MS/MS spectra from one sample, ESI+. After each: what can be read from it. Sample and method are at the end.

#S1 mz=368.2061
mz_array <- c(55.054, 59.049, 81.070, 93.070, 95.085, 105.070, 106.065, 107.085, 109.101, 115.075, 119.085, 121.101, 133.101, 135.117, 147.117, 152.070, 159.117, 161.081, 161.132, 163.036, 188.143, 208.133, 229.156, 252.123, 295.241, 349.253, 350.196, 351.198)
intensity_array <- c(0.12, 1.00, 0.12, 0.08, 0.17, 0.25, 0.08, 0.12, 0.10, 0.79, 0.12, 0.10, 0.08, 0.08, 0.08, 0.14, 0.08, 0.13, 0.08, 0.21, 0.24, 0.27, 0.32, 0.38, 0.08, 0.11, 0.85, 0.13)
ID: Ion formula probably C19H30NO6+. Retention 5.3 min.
Peak formulas, by exact mass: m/z 55.054 C4H7+; m/z 59.049 C3H7O+; m/z 81.070 C6H9+; m/z 93.070 C7H9+; m/z 95.085 C7H11+; m/z 105.070 C8H9+; m/z 106.065 C7H8N+; m/z 107.085 C8H11+; m/z 109.101 C8H13+; m/z 115.075 C6H11O2+; m/z 119.085 C9H11+; m/z 133.101 C10H13+; m/z 135.117 C10H15+; m/z 147.117 C11H15+; m/z 152.070 C8H10NO2+; m/z 159.117 C12H15+; m/z 161.081 C7H13O4+; m/z 161.132 C12H17+; m/z 188.143 C13H18N+; m/z 208.133 C12H18NO2+; m/z 252.123 C13H18NO4+; m/z 350.196 C19H28NO5+

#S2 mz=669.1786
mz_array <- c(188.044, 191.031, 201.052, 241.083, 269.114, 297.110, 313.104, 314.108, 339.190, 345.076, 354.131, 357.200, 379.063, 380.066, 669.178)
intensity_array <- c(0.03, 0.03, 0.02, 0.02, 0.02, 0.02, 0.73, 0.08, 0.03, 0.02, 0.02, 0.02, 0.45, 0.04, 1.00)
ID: No confident match or formula. Retention 5.4 min.

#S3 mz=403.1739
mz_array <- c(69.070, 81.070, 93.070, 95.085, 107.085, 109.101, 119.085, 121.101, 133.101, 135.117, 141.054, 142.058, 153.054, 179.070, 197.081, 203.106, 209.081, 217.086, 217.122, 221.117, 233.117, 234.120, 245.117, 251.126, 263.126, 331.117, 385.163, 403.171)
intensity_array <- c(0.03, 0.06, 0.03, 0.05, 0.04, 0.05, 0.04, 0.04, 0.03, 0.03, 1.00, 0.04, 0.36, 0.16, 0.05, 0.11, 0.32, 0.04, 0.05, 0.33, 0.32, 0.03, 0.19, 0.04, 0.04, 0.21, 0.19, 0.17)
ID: C22H27O7+; most likely C22H26O7 as [M+H]+. No structure assigned. Retention 5.4 min.
Peak formulas, by exact mass: m/z 81.070 C6H9+; m/z 95.085 C7H11+; m/z 107.085 C8H11+; m/z 109.101 C8H13+; m/z 141.054 C7H9O3+; m/z 153.054 C8H9O3+; m/z 179.070 C10H11O3+; m/z 197.081 C10H13O4+; m/z 203.106 C13H15O2+; m/z 209.081 C11H13O4+; m/z 217.122 C14H17O2+; m/z 221.117 C13H17O3+; m/z 233.117 C14H17O3+; m/z 245.117 C15H17O3+; m/z 331.117 C18H19O6+; m/z 403.171 C22H27O7+ precursor

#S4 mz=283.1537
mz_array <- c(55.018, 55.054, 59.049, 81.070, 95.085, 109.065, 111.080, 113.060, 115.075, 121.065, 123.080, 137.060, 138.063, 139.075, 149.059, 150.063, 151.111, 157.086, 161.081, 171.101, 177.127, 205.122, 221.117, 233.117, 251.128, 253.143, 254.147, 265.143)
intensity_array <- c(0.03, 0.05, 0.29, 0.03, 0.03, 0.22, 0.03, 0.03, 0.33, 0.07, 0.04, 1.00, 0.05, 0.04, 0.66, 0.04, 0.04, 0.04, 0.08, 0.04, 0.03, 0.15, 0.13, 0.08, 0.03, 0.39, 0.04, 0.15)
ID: The ion is C15H23O5+. Retention 5.5 min.
Peak formulas, by exact mass: m/z 55.054 C4H7+; m/z 59.049 C3H7O+; m/z 109.065 C7H9O+; m/z 115.075 C6H11O2+; m/z 121.065 C8H9O+; m/z 137.060 C8H9O2+; m/z 139.075 C8H11O2+; m/z 149.059 C9H9O2+; m/z 161.081 C7H13O4+; m/z 171.101 C9H15O3+; m/z 205.122 C13H17O2+; m/z 221.117 C13H17O3+; m/z 233.117 C14H17O3+; m/z 253.143 C14H21O4+; m/z 265.143 C15H21O4+

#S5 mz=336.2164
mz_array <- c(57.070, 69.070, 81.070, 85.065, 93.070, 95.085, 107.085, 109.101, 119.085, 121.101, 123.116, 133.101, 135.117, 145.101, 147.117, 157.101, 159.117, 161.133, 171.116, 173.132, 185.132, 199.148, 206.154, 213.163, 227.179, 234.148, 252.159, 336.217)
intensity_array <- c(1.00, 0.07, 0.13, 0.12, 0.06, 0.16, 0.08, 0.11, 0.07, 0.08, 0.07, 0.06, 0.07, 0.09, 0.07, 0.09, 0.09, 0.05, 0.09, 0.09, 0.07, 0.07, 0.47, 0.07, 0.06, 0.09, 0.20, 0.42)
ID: C19H30NO4+; most likely C19H29NO4 as [M+H]+. No structure assigned. Retention 5.5 min.
Peak formulas, by exact mass: m/z 57.070 C4H9+; m/z 69.070 C5H9+; m/z 81.070 C6H9+; m/z 85.065 C5H9O+; m/z 93.070 C7H9+; m/z 95.085 C7H11+; m/z 107.085 C8H11+; m/z 109.101 C8H13+; m/z 119.085 C9H11+; m/z 123.116 C9H15+; m/z 133.101 C10H13+; m/z 135.117 C10H15+; m/z 145.101 C11H13+; m/z 147.117 C11H15+; m/z 157.101 C12H13+; m/z 159.117 C12H15+; m/z 161.133 C12H17+; m/z 171.116 C13H15+; m/z 173.132 C13H17+; m/z 185.132 C14H17+; m/z 199.148 C15H19+; m/z 206.154 C13H20NO+; m/z 213.163 C16H21+; m/z 227.179 C17H23+; m/z 234.148 C14H20NO2+; m/z 252.159 C14H22NO3+; m/z 336.217 C19H30NO4+ precursor

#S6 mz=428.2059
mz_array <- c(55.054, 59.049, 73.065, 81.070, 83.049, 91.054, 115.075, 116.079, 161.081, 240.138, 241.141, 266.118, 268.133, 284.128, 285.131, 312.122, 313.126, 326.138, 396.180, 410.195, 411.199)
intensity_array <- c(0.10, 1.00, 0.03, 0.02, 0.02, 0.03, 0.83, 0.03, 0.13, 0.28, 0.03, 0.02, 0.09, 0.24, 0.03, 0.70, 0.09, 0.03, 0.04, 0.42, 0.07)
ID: The ion is C24H30NO6+. Retention 5.5 min.
Peak formulas, by exact mass: m/z 55.054 C4H7+; m/z 59.049 C3H7O+; m/z 115.075 C6H11O2+; m/z 161.081 C7H13O4+; m/z 240.138 C16H18NO+; m/z 268.133 C17H18NO2+; m/z 284.128 C17H18NO3+; m/z 312.122 C18H18NO4+; m/z 396.180 C23H26NO5+; m/z 410.195 C24H28NO5+

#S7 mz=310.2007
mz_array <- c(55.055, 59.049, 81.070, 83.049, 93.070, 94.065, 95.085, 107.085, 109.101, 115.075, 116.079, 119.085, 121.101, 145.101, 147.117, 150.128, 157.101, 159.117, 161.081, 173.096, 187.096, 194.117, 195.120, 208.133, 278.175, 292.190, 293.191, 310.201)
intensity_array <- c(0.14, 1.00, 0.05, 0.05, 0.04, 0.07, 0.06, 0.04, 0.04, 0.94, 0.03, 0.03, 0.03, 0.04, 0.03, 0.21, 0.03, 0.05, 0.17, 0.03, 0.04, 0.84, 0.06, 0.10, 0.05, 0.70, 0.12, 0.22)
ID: The ion is C17H28NO4+. Retention 5.5 min.
Peak formulas, by exact mass: m/z 55.055 C4H7+; m/z 59.049 C3H7O+; m/z 81.070 C6H9+; m/z 83.049 C5H7O+; m/z 94.065 C6H8N+; m/z 95.085 C7H11+; m/z 107.085 C8H11+; m/z 115.075 C6H11O2+; m/z 150.128 C10H16N+; m/z 159.117 C12H15+; m/z 161.081 C7H13O4+; m/z 194.117 C11H16NO2+; m/z 208.133 C12H18NO2+; m/z 278.175 C16H24NO3+; m/z 292.190 C17H26NO3+; m/z 310.201 C17H28NO4+ precursor

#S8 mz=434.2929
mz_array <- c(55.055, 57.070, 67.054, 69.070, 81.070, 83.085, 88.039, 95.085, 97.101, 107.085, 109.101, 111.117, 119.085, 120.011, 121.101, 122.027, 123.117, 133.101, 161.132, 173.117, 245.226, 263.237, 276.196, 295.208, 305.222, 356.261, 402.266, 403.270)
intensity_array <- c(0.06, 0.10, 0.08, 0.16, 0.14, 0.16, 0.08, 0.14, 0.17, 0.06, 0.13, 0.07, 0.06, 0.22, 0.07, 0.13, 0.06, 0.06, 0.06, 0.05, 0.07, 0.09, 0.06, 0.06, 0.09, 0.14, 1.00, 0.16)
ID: C22H44NO5S+; most likely C22H43NO5S as [M+H]+. No structure assigned. Retention 5.6 min.
Peak formulas, by exact mass: m/z 55.055 C4H7+; m/z 57.070 C4H9+; m/z 67.054 C5H7+; m/z 69.070 C5H9+; m/z 81.070 C6H9+; m/z 83.085 C6H11+; m/z 88.039 C3H6NO2+; m/z 95.085 C7H11+; m/z 97.101 C7H13+; m/z 107.085 C8H11+; m/z 109.101 C8H13+; m/z 111.117 C8H15+; m/z 119.085 C9H11+; m/z 120.011 C3H6NO2S+; m/z 122.027 C3H8NO2S+; m/z 123.117 C9H15+; m/z 133.101 C10H13+; m/z 161.132 C12H17+; m/z 173.117 C9H17O3+; m/z 263.237 C18H31O+; m/z 356.261 C20H38NO2S+; m/z 402.266 C21H40NO4S+

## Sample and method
Sample origin: Alternaria
Acquired on: Q Exactive
Preparation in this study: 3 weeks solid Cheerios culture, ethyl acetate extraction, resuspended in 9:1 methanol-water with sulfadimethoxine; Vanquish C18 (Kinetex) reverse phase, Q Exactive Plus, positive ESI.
Extract: ethyl acetate
Method: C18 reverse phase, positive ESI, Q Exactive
Material: fungal culture extract
Time: 3 weeks
Title: Chemical and Genetic Fungal Diversity
Keywords: LCMS, ALTERNARIA
